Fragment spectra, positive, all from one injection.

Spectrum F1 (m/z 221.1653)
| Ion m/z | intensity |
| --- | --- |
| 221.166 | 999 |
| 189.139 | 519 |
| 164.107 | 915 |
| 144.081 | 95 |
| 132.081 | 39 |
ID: C13H21N2O+; most likely C13H20N2O as [M+H]+. No structure assigned. Elutes at 238 s.

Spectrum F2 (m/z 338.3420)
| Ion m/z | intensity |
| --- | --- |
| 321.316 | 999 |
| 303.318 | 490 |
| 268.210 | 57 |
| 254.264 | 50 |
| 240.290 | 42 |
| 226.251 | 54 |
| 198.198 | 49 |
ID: Composition C22H44NO+; not identified further. Elutes at 857 s.

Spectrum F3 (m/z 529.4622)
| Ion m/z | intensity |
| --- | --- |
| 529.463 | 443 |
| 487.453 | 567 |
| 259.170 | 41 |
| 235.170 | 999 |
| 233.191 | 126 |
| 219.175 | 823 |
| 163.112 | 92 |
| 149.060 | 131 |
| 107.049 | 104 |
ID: Ion formula probably C35H61O3+. Elutes at 1287 s.
Possible structures for C35H60O3 [M+H]+ (probability): CCCCCCCCCCCCCCCCCCOC(=O)C=Cc1cc(C(C)(C)C)c(O)c(C(C)(C)C)c1 0.12 | not listed 0.88

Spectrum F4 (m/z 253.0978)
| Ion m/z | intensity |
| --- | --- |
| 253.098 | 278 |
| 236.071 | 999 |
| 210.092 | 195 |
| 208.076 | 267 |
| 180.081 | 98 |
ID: Fragment formulas: 236.071 C15H10NO2+, 210.092 C14H12NO+, 208.076 C14H10NO+. C15H13N2O2+; most likely C15H12N2O2 as [M+H]+. No structure assigned. Elutes at 179 s.

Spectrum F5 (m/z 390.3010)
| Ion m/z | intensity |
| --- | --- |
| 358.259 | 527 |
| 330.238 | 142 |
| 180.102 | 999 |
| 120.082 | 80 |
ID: Fragment formulas: 180.102 C10H14NO2+, 120.082 C8H10N+. Composition C24H40NO3+; not identified further. Elutes at 547 s.
Possible structures for C24H39NO3 [M+H]+ (probability): methyl 3-phenyl-2-(tetradecanoylamino)propanoate, CCCCCCCCCCCCCC(=O)NC(Cc1ccccc1)C(=O)OC 0.17 | not listed 0.83

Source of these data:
Instrument: LTQ Velos ETD
Sample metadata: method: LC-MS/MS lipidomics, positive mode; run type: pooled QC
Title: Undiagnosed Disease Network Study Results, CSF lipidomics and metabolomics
